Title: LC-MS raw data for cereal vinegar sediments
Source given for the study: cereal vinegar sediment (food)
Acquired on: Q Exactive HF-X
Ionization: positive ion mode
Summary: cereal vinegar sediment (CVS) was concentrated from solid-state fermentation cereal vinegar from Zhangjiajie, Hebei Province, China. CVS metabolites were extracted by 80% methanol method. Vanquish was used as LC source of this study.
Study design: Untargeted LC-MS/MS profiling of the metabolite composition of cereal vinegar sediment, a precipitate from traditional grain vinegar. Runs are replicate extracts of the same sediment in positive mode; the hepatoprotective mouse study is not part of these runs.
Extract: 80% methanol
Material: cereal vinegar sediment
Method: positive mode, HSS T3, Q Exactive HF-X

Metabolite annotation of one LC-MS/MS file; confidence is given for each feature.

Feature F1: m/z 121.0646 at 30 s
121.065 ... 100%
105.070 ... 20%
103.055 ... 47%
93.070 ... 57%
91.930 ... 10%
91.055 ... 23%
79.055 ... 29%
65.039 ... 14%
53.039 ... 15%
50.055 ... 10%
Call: The ion is C8H9O+. Likely class: Benzene and substituted derivatives.
Annotated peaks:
- 53.039 = C4H5+ (loss of C4H4O)
- 65.039 = C5H5+ (loss of C3H4O)
- 79.055 = C6H7+ (loss of C2H2O)
- 91.055 = C7H7+ (loss of CH2O)
- 93.070 = C7H9+ (loss of CO)
- 103.055 = C8H7+ (loss of H2O)
- 121.065 = C8H9O+ (precursor)

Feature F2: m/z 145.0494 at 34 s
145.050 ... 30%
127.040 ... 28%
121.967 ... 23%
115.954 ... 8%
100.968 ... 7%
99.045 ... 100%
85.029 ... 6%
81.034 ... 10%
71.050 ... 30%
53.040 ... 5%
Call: The ion is C6H9O4+.
Annotated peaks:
- 53.040 = C4H5+ (loss of C2H4O4)
- 71.050 = C4H7O+ (loss of C2H2O3)
- 81.034 = C5H5O+ (loss of CH2O2 + H2O)
- 85.029 = C4H5O2+ (loss of C2H4O2)
- 99.045 = C5H7O2+ (loss of CH2O2)
- 127.040 = C6H7O3+ (loss of H2O)
- 145.050 = C6H9O4+ (precursor)

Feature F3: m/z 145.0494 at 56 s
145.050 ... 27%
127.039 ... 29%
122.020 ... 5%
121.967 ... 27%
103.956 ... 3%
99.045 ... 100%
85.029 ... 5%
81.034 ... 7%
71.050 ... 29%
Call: The ion is C6H9O4+.
Annotated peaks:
- 71.050 = C4H7O+ (loss of C2H2O3)
- 81.034 = C5H5O+ (loss of CH2O2 + H2O)
- 85.029 = C4H5O2+ (loss of C2H4O2)
- 99.045 = C5H7O2+ (loss of CH2O2)
- 127.039 = C6H7O3+ (loss of H2O)
- 145.050 = C6H9O4+ (precursor)

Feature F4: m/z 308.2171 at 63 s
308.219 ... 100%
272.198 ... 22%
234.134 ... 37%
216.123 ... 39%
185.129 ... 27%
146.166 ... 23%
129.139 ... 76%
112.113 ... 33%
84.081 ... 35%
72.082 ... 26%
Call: Ion C13H30N3O5+, likely [M+H]+ of C13H29N3O5; structure open. Likely class: Organooxygen compounds.
Annotated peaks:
- 72.082 = C4H10N+
- 84.081 = C5H10N+
- 112.113 = C7H14N+
- 129.139 = C7H17N2+
- 146.166 = C7H20N3+
- 216.123 = C10H18NO4+ (loss of C3H12N2O)
- 234.134 = C10H20NO5+ (loss of C3H10N2)
- 272.198 = C13H26N3O3+ (loss of 2 H2O)
- 308.219 = C13H30N3O5+ (precursor)

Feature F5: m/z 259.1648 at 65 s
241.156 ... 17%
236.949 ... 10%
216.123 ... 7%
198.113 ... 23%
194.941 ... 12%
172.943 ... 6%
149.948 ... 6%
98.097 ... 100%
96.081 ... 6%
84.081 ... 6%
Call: The ion is C12H23N2O4+.
Annotated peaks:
- 84.081 = C5H10N+
- 96.081 = C6H10N+
- 98.097 = C6H12N+
- 198.113 = C10H16NO3+ (loss of C2H7NO)
- 216.123 = C10H18NO4+ (loss of C2H5N)
- 241.156 = C12H21N2O3+ (loss of H2O)

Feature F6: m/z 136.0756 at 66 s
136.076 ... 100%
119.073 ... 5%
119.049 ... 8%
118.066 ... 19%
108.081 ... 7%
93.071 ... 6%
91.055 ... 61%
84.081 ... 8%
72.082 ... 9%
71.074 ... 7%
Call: The ion is C8H10NO+.
Annotated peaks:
- 91.055 = C7H7+ (loss of CH3NO)
- 93.071 = C7H9+ (loss of HNCO)
- 108.081 = C7H10N+ (loss of CO)
- 118.066 = C8H8N+ (loss of H2O)
- 119.049 = C8H7O+ (loss of NH3)
- 136.076 = C8H10NO+ (precursor)

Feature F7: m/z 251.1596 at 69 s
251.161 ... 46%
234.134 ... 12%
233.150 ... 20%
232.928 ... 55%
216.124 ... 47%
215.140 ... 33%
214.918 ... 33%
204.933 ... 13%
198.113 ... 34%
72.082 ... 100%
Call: Ion C10H23N2O5+, likely [M+H]+ of C10H22N2O5; structure open.
Annotated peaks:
- 72.082 = C4H10N+
- 198.113 = C10H16NO3+ (loss of 2 H2O + NH3)
- 215.140 = C10H19N2O3+ (loss of 2 H2O)
- 216.124 = C10H18NO4+ (loss of H2O + NH3)
- 233.150 = C10H21N2O4+ (loss of H2O)
- 234.134 = C10H20NO5+ (loss of NH3)
- 251.161 = C10H23N2O5+ (precursor)

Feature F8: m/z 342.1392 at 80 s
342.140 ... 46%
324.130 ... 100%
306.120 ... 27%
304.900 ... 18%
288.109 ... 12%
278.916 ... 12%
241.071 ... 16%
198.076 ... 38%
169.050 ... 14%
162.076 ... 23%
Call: Ion C12H24NO10+, likely [M+H]+ of C12H23NO10; structure open.
Annotated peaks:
- 162.076 = C6H12NO4+
- 169.050 = C8H9O4+
- 198.076 = C9H12NO4+
- 241.071 = C11H13O6+
- 288.109 = C12H18NO7+ (loss of 3 H2O)
- 306.120 = C12H20NO8+ (loss of 2 H2O)
- 324.130 = C12H22NO9+ (loss of H2O)
- 342.140 = C12H24NO10+ (precursor)

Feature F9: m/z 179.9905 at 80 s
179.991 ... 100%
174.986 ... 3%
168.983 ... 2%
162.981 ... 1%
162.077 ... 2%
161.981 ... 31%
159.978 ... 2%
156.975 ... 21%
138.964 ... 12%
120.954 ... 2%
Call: The ion is C5H3NNaO5+. Possibly formed in the source.
Annotated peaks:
- 138.964 = C3NaO5+ (loss of C2H3N)
- 179.991 = C5H3NNaO5+ (precursor)

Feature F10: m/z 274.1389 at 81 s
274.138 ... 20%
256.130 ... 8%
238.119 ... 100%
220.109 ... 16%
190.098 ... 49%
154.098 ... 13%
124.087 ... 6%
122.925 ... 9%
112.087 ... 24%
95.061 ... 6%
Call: Ion C11H20N3O5+, likely [M+H]+ of C11H19N3O5; structure open.
Annotated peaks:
- 95.061 = C5H7N2+
- 112.087 = C5H10N3+
- 124.087 = C6H10N3+
- 154.098 = C7H12N3O+
- 190.098 = C10H12N3O+ (loss of CH8O4)
- 220.109 = C11H14N3O2+ (loss of 3 H2O)
- 238.119 = C11H16N3O3+ (loss of 2 H2O)
- 256.130 = C11H18N3O4+ (loss of H2O)
Chance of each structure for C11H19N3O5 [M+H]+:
- O=CC(NCCc1c[nH]cn1)C(O)C(O)C(O)CO (in silico) (0.08)
- O=C(CNCCc1cnc[nH]1)C(O)C(O)C(O)CO (in silico) (0.05)
- none of these (0.87)

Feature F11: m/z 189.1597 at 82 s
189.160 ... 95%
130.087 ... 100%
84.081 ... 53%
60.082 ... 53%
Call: The ion is C9H21N2O2+. Likely class: Carboxylic acids and derivatives.
Annotated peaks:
- 60.082 = C3H10N+
- 84.081 = C5H10N+
- 130.087 = C6H12NO2+ (loss of C3H9N)
- 189.160 = C9H21N2O2+ (precursor)

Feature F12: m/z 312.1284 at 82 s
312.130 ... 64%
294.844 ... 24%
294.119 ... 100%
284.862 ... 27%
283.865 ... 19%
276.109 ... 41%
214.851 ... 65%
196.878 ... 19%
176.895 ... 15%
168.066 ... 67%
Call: Ion C11H22NO9+, likely [M+H]+ of C11H21NO9; structure open.
Annotated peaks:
- 168.066 = C8H10NO3+
- 276.109 = C11H18NO7+ (loss of 2 H2O)
- 294.119 = C11H20NO8+ (loss of H2O)
- 312.130 = C11H22NO9+ (precursor)

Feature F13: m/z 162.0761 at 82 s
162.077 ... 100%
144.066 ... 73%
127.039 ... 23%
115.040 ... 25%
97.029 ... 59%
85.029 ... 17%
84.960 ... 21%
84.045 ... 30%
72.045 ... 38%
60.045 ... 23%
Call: The ion is C6H12NO4+.
Annotated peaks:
- 60.045 = C2H6NO+
- 72.045 = C3H6NO+ (loss of C3H6O3)
- 84.045 = C4H6NO+ (loss of C2H6O3)
- 85.029 = C4H5O2+ (loss of C2H7NO2)
- 97.029 = C5H5O2+ (loss of CH7NO2)
- 115.040 = C5H7O3+ (loss of CH5NO)
- 127.039 = C6H7O3+ (loss of H2O + NH3)
- 144.066 = C6H10NO3+ (loss of H2O)
- 162.077 = C6H12NO4+ (precursor)

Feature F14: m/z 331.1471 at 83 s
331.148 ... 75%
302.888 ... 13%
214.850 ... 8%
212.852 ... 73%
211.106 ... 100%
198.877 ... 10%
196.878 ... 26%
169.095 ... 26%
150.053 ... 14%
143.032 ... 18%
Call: Ion C12H24N2NaO7+, likely [M+Na]+ of C12H24N2O7; structure open.
Annotated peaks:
- 143.032 = C4H8NaO4+
- 150.053 = C6H9NNaO2+
- 169.095 = C6H14N2NaO2+
- 211.106 = C8H16N2NaO3+
- 331.148 = C12H24N2NaO7+ (precursor)

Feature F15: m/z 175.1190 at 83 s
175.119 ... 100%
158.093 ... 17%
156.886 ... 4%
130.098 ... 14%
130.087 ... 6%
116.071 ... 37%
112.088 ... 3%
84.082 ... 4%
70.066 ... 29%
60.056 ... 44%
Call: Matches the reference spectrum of Arginine. Formula C6H14N4O2, ion [M+H]+, structure N=C(N)NCCCC(N)C(=O)O. Class: Carboxylic acids and derivatives.
Annotated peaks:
- 70.066 = C4H8N+
- 112.088 = C5H10N3+ (loss of CH5NO2)
- 116.071 = C5H10NO2+ (*CCCC(N)C(=O)O)
- 130.098 = C5H12N3O+ (loss of CH3NO)
- 158.093 = C6H12N3O2+ (loss of NH3)
- 175.119 = C6H15N4O2+ (precursor)

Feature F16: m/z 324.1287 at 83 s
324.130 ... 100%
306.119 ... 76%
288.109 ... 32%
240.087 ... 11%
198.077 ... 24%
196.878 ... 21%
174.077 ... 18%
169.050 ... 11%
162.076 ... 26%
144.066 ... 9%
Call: The ion is C12H22NO9+.
Annotated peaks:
- 144.066 = C6H10NO3+
- 162.076 = C6H12NO4+
- 169.050 = C8H9O4+
- 174.077 = C7H12NO4+
- 198.077 = C9H12NO4+
- 240.087 = C11H14NO5+ (loss of CH8O4)
- 288.109 = C12H18NO7+ (loss of 2 H2O)
- 306.119 = C12H20NO8+ (loss of H2O)
- 324.130 = C12H22NO9+ (precursor)

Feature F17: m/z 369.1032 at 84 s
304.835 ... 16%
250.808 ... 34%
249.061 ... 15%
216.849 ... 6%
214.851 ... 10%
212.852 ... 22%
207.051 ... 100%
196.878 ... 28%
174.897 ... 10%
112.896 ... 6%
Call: The ion is C12H23KN2NaO7+. This ion alone may not settle the call.
Annotated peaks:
- 207.051 = C6H13KN2NaO2+

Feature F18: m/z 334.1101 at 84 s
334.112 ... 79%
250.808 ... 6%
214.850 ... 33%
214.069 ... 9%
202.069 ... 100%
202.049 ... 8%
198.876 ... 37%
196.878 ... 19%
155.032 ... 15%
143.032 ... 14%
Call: Ion C11H21NNaO9+, likely [M+Na]+ of C11H21NO9; structure open.
Annotated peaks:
- 143.032 = C4H8NaO4+
- 155.032 = C5H8NaO4+
- 202.069 = C6H13NNaO5+
- 214.069 = C7H13NNaO5+
- 334.112 = C11H21NNaO9+ (precursor)

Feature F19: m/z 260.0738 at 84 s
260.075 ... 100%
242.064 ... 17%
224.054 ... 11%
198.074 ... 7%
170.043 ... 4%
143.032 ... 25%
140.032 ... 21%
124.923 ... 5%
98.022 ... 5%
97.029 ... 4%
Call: Ion C8H15NNaO7+, likely [M+Na]+ of C8H15NO7; structure open.
Annotated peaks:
- 97.029 = C5H5O2+
- 98.022 = C2H5NNaO2+
- 140.032 = C4H7NNaO3+
- 143.032 = C4H8NaO4+
- 170.043 = C5H9NNaO4+ (loss of C3H6O3)
- 198.074 = C7H13NNaO4+ (loss of CH2O3)
- 242.064 = C8H13NNaO6+ (loss of H2O)
- 260.075 = C8H15NNaO7+ (precursor)

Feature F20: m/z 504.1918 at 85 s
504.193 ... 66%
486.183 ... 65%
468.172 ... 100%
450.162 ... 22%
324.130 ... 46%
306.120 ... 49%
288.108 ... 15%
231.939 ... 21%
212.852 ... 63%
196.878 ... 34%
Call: Ion C18H34NO15+, likely [M+H]+ of C18H33NO15; structure open.
Annotated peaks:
- 306.120 = C12H20NO8+
- 324.130 = C12H22NO9+
- 450.162 = C18H28NO12+ (loss of 3 H2O)
- 468.172 = C18H30NO13+ (loss of 2 H2O)
- 486.183 = C18H32NO14+ (loss of H2O)
- 504.193 = C18H34NO15+ (precursor)

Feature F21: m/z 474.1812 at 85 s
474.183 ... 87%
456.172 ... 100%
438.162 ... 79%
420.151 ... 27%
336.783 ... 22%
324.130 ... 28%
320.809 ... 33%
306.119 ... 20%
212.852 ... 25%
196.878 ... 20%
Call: Ion C17H32NO14+, likely [M+H]+ of C17H31NO14; structure open.
Annotated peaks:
- 306.119 = C12H20NO8+
- 324.130 = C12H22NO9+
- 420.151 = C17H26NO11+ (loss of 3 H2O)
- 438.162 = C17H28NO12+ (loss of 2 H2O)
- 456.172 = C17H30NO13+ (loss of H2O)
- 474.183 = C17H32NO14+ (precursor)

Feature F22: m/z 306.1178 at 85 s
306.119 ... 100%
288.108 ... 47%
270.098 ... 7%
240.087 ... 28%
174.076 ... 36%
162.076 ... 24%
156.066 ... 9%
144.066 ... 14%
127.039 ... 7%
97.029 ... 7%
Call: The ion is C12H20NO8+.
Annotated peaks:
- 97.029 = C5H5O2+
- 127.039 = C6H7O3+
- 144.066 = C6H10NO3+
- 156.066 = C7H10NO3+
- 162.076 = C6H12NO4+
- 174.076 = C7H12NO4+
- 240.087 = C11H14NO5+ (loss of CH6O3)
- 270.098 = C12H16NO6+ (loss of 2 H2O)
- 288.108 = C12H18NO7+ (loss of H2O)
- 306.119 = C12H20NO8+ (precursor)

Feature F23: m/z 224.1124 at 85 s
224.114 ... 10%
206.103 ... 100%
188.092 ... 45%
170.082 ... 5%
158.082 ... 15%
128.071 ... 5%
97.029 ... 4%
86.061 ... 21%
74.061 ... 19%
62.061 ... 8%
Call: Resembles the [M+H]+ spectrum of a known compound (CC(NC(C=O)C(O)C(O)C(O)CO)C(O)O, m/z 254.1234); the precursor differs by -CH2O. So [M+H]+ of C8H17NO6. The scaffold is a hypothesis.
Annotated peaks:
- 62.061 = C2H8NO+
- 74.061 = C3H8NO+
- 86.061 = C4H8NO+
- 97.029 = C5H5O2+
- 128.071 = C6H10NO2+ (loss of C2H8O4)
- 158.082 = C7H12NO3+ (loss of CH6O3)
- 170.082 = C8H12NO3+ (loss of 3 H2O)
- 188.092 = C8H14NO4+ (loss of 2 H2O)
- 206.103 = C8H16NO5+ (loss of H2O)
- 224.114 = C8H18NO6+ (precursor)

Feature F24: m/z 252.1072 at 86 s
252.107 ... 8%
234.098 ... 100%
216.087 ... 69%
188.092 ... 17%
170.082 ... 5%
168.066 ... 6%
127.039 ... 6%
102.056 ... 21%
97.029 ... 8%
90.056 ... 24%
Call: Ion C9H18NO7+, likely [M+H]+ of C9H17NO7; structure open. Likely class: Carboxylic acids and derivatives.
Annotated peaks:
- 90.056 = C3H8NO2+
- 97.029 = C5H5O2+
- 102.056 = C4H8NO2+
- 127.039 = C6H7O3+
- 168.066 = C8H10NO3+ (loss of CH8O4)
- 170.082 = C8H12NO3+ (loss of CH6O4)
- 188.092 = C8H14NO4+ (loss of CH2O2 + H2O)
- 216.087 = C9H14NO5+ (loss of 2 H2O)
- 234.098 = C9H16NO6+ (loss of H2O)
- 252.107 = C9H18NO7+ (precursor)
Chance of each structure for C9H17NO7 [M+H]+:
- N-(1-Deoxy-1-fructosyl)alanine, CC(NCC1(O)OC(CO)C(O)C1O)C(=O)O (0.21)
- N-(1-deoxy-fructopyranos-1-yl)-alanine betaine, CC(NCC1(O)OCC(O)C(O)C1O)C(=O)O (0.16)
- CC(NC(C=O)C(O)C(O)C(O)CO)C(=O)O (0.14)
- CC(NCC(=O)C(O)C(O)C(O)CO)C(=O)O (0.04)
- none of these (0.45)

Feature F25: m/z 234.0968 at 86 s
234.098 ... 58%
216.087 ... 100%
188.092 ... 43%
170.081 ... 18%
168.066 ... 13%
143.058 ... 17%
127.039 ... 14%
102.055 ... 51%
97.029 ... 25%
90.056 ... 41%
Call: The ion is C9H16NO6+.
Annotated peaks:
- 90.056 = C3H8NO2+
- 97.029 = C5H5O2+
- 102.055 = C4H8NO2+
- 127.039 = C6H7O3+
- 168.066 = C8H10NO3+ (loss of CH6O3)
- 170.081 = C8H12NO3+ (loss of CH2O2 + H2O)
- 188.092 = C8H14NO4+ (loss of CH2O2)
- 216.087 = C9H14NO5+ (loss of H2O)
- 234.098 = C9H16NO6+ (precursor)

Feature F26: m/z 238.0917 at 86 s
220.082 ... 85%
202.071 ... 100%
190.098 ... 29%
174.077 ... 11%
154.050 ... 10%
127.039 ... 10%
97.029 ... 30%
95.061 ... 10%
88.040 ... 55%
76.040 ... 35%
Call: Ion C8H16NO7+, likely [M+H]+ of C8H15NO7; structure open. Likely class: Carboxylic acids and derivatives.
Annotated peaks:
- 76.040 = C2H6NO2+
- 88.040 = C3H6NO2+
- 97.029 = C5H5O2+
- 127.039 = C6H7O3+
- 154.050 = C7H8NO3+ (loss of CH8O4)
- 174.077 = C7H12NO4+ (loss of CH2O2 + H2O)
- 202.071 = C8H12NO5+ (loss of 2 H2O)
- 220.082 = C8H14NO6+ (loss of H2O)

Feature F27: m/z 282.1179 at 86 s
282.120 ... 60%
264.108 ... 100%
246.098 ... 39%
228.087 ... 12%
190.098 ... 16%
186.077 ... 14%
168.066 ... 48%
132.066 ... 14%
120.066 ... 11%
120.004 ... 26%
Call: Ion C10H20NO8+, likely [M+H]+ of C10H19NO8; structure open.
Annotated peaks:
- 120.066 = C4H10NO3+
- 132.066 = C5H10NO3+
- 168.066 = C8H10NO3+
- 186.077 = C8H12NO4+ (loss of C2H8O4)
- 228.087 = C10H14NO5+ (loss of 3 H2O)
- 246.098 = C10H16NO6+ (loss of 2 H2O)
- 264.108 = C10H18NO7+ (loss of H2O)
- 282.120 = C10H20NO8+ (precursor)

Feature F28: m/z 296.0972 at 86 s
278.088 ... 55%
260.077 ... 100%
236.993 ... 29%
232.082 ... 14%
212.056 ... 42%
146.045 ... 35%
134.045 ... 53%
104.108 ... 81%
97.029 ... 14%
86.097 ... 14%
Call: Ion C10H18NO9+, likely [M+H]+ of C10H17NO9; structure open.
Annotated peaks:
- 86.097 = C5H12N+
- 97.029 = C5H5O2+
- 104.108 = C5H14NO+
- 134.045 = C4H8NO4+
- 146.045 = C5H8NO4+
- 212.056 = C9H10NO5+ (loss of CH8O4)
- 232.082 = C9H14NO6+ (loss of CH2O2 + H2O)
- 260.077 = C10H14NO7+ (loss of 2 H2O)
- 278.088 = C10H16NO8+ (loss of H2O)

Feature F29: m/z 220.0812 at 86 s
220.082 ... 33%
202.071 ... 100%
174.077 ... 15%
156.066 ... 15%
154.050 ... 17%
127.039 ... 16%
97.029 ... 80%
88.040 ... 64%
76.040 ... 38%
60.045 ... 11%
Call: The ion is C8H14NO6+. Likely class: Carboxylic acids and derivatives.
Annotated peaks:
- 60.045 = C2H6NO+
- 76.040 = C2H6NO2+
- 88.040 = C3H6NO2+
- 97.029 = C5H5O2+
- 127.039 = C6H7O3+ (loss of C2H7NO3)
- 154.050 = C7H8NO3+ (loss of CH6O3)
- 156.066 = C7H10NO3+ (loss of CH2O2 + H2O)
- 174.077 = C7H12NO4+ (loss of CH2O2)
- 202.071 = C8H12NO5+ (loss of H2O)
- 220.082 = C8H14NO6+ (precursor)

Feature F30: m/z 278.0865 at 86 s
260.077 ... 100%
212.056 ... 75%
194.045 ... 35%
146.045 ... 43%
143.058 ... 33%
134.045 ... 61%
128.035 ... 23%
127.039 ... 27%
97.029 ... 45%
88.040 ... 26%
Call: The ion is C10H16NO8+.
Annotated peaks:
- 88.040 = C3H6NO2+
- 97.029 = C5H5O2+
- 127.039 = C6H7O3+
- 128.035 = C5H6NO3+
- 134.045 = C4H8NO4+
- 146.045 = C5H8NO4+
- 194.045 = C9H8NO4+ (loss of CH8O4)
- 212.056 = C9H10NO5+ (loss of CH6O3)
- 260.077 = C10H14NO7+ (loss of H2O)
